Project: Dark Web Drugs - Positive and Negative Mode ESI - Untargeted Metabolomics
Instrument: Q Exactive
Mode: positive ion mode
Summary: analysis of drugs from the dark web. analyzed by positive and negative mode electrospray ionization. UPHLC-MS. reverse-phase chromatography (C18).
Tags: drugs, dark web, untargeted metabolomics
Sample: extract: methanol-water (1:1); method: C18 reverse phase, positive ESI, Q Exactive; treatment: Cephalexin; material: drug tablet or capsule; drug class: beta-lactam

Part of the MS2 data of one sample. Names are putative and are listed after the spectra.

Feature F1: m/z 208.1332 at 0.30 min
58.065 : 7 C3H8N+
60.081 : 4 C3H10N+
84.960 : 20
102.970 : 9
107.049 : 7 C7H7O+
125.986 : 3
143.996 : 9
149.059 : 100 C9H9O2+ loss of C3H9N
184.969 : 9
208.133 : 71 C12H18NO2+ (precursor)
Feature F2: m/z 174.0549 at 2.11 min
91.054 : 41 C7H7+ loss of C3HNO2
118.065 : 100 C8H8N+ loss of C2O2
119.049 : 14 C8H7O+ loss of C2HNO
146.060 : 29 C9H8NO+ loss of CO
174.055 : 44 C10H8NO2+ (precursor)
Feature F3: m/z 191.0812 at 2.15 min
91.054 : 39 C7H7+
106.065 : 78 C7H8N+ loss of C3H3NO2
118.065 : 100 C8H8N+ loss of C2H3NO2
119.049 : 17 C8H7O+ loss of C2H4N2O
146.060 : 39 C9H8NO+ loss of CH3NO
174.055 : 93 C10H8NO2+ loss of NH3
Feature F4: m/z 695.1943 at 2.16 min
106.065 : 34 C7H8N+
158.027 : 100 C6H8NO2S+
174.055 : 56 C10H8NO2+
191.081 : 4
192.048 : 8 C10H10NOS+
348.100 : 3
Feature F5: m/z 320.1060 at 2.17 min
70.065 : 7 C4H8N+
72.998 : 34
106.065 : 51 C7H8N+
133.076 : 10 C8H9N2+
134.060 : 12 C8H8NO+
141.048 : 8 C6H9N2S+
158.027 : 8 C6H8NO2S+
160.043 : 11 C6H10NO2S+
161.071 : 12 C9H9N2O+
162.037 : 17 C9H8NS+
167.027 : 16 C7H7N2OS+
185.038 : 34 C7H9N2O2S+
186.045 : 100 C7H10N2O2S+•
190.031 : 7 C10H8NOS+
207.058 : 10 C10H11N2OS+
214.069 : 7 C13H12NS+
242.063 : 7 C14H12NOS+ loss of CH6N2O2
257.072 : 8
275.085 : 8 C14H15N2O2S+ loss of CH3NO
286.053 : 30
303.079 : 11 C15H15N2O3S+ loss of NH3
320.106 : 7 C15H18N3O3S+ (precursor)
Feature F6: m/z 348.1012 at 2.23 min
68.050 : 7 C4H6N+
106.065 : 59 C7H8N+
114.001 : 7 C4H4NOS+
118.065 : 7 C8H8N+
146.060 : 4
158.027 : 100 C6H8NO2S+
164.053 : 3
174.055 : 52 C10H8NO2+
192.048 : 8 C10H10NOS+
Feature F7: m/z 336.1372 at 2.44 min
70.065 : 30 C4H8N+
87.026 : 8 C4H7S+
104.052 : 3
106.065 : 100 C7H8N+
109.076 : 4
169.097 : 10 C8H13N2O2+
171.058 : 5 C7H11N2OS+
186.058 : 13 C8H12NO2S+
187.053 : 3
201.067 : 6
203.085 : 14 C8H15N2O2S+
205.097 : 4
259.090 : 4 C14H15N2OS+ loss of C2H7NO2
267.079 : 5 C12H15N2O3S+ loss of C4H7N
285.123 : 10 C16H17N2O3+ loss of H5NS
287.084 : 6 C15H15N2O2S+ loss of CH7NO
302.149 : 15 C16H20N3O3+ loss of H2S
319.110 : 10 C16H19N2O3S+ loss of NH3
336.138 : 6 C16H22N3O3S+ (precursor)
Feature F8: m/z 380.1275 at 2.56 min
70.065 : 10 C4H8N+
106.065 : 100 C7H8N+
114.055 : 13 C5H8NO2+
134.060 : 5 C8H8NO+
151.086 : 8 C8H11N2O+
154.032 : 6 C7H8NOS+
158.027 : 9 C6H8NO2S+
169.097 : 4
178.086 : 16 C10H12NO2+
186.058 : 5 C8H12NO2S+
198.022 : 17 C8H8NO3S+
206.081 : 8 C11H12NO3+
216.065 : 4
223.108 : 4 C11H15N2O3+
230.048 : 5 C9H12NO4S+
267.079 : 6 C12H15N2O3S+
331.073 : 4
Feature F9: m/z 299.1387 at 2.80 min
106.065 : 100 C7H8N+
121.064 : 5 C8H9O+
149.060 : 9 C9H9O2+
164.798 : 4
167.086 : 8 C13H11+
191.222 : 5
194.096 : 25 C14H12N+
222.091 : 34 C15H12NO+ loss of C2H7NO2
254.117 : 23 C16H16NO2+ loss of CH3NO
266.819 : 5
282.111 : 15
Feature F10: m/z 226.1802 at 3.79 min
69.070 : 8 C5H9+
81.070 : 34 C6H9+
83.086 : 18 C6H11+
84.960 : 23
91.054 : 7 C7H7+
93.070 : 8 C7H9+
95.085 : 17 C7H11+
97.101 : 16 C7H13+
107.085 : 18 C8H11+
121.101 : 13 C9H13+
124.112 : 15 C8H14N+
138.128 : 10 C9H16N+ loss of C4H8O2
143.996 : 24
162.007 : 48
163.148 : 30 C12H19+ loss of CH5NO2
173.132 : 8 C13H17+ loss of 2 H2O + NH3
180.017 : 7
180.174 : 65 C12H22N+ loss of CH2O2
181.158 : 11 C12H21O+ loss of CH3NO
198.184 : 9 C12H24NO+ loss of CO
208.169 : 10 C13H22NO+ loss of H2O
226.180 : 100 C13H24NO2+ (precursor)
Feature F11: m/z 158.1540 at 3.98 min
55.935 : 3
57.070 : 10 C4H9+
76.933 : 3
102.091 : 40 C5H12NO+ loss of C4H8
115.964 : 2
117.959 : 8
125.002 : 4
128.951 : 3
134.972 : 2
135.945 : 2
135.970 : 3
146.961 : 2
158.154 : 100 C9H20NO+ (precursor)
Feature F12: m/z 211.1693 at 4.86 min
57.070 : 46 C4H9+
59.050 : 30 C3H7O+
69.070 : 6 C5H9+
85.028 : 36 C4H5O2+
97.065 : 100 C6H9O+
108.037 : 6
109.101 : 11 C8H13+
111.050 : 5
115.112 : 15 C7H15O+ loss of C6H8O
137.096 : 17 C9H13O+ loss of C4H10O
141.090 : 13 C8H13O2+ loss of C5H10
150.980 : 6
155.106 : 44 C9H15O2+ loss of C4H8
193.159 : 13 C13H21O+ loss of H2O
211.169 : 60 C13H23O2+ (precursor)

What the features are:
F1 (208.1332): The ion is C12H18NO2+.
F2 (174.0549): The ion is C10H8NO2+.
F3 (191.0812): The ion is C10H11N2O2+.
F4 (695.1943): The ion is C32H35N6O8S2+. Likely class: Lactams.
F5 (320.1060): Likely formula C15H17N3O3S ([M+H]+, ion C15H18N3O3S+).
F6 (348.1012): Likely formula C16H17N3O4S ([M+H]+, ion C16H18N3O4S+). Likely class: Lactams.
F7 (336.1372): Likely formula C16H21N3O3S ([M+H]+, ion C16H22N3O3S+).
F8 (380.1275): Likely formula C17H21N3O5S ([M+H]+, ion C17H22N3O5S+). Likely class: Carboxylic acids and derivatives.
Possible structures for C17H21N3O5S [M+H]+ (probability): COC(=O)C(NC(=O)C(N)c1ccccc1)C1NC(C(=O)O)=C(C)CS1 (in silico) (0.07); COC1(NC(=O)C(N)c2ccccc2)C(=O)N2C(C(=O)O)C(C)(C)SC21 (0.06); not listed (0.87)
F9 (299.1387): Likely formula C17H18N2O3 ([M+H]+, ion C17H19N2O3+). Likely class: Carboxylic acids and derivatives.
Possible structures for C17H18N2O3 [M+H]+ (probability): methyl 2-[(2-amino-2-phenylacetyl)amino]-2-phenylacetate, COC(=O)C(NC(=O)C(N)c1ccccc1)c1ccccc1 (in silico) (0.24); not listed (0.76)
F10 (226.1802): The ion is C13H24NO2+.
Possible structures (probability): 13-amino-13-oxotridecanoic acid, NC(=O)CCCCCCCCCCCC(=O)O as [M+H-H2O]+ (in silico) (0.07); 12-cyanododecanoic acid, N#CCCCCCCCCCCCC(=O)O as [M+H]+ (0.04); not listed (0.89)
F11 (158.1540): Likely formula C9H19NO ([M+H]+, ion C9H20NO+).
F12 (211.1693): The ion is C13H23O2+. Likely class: Organooxygen compounds.
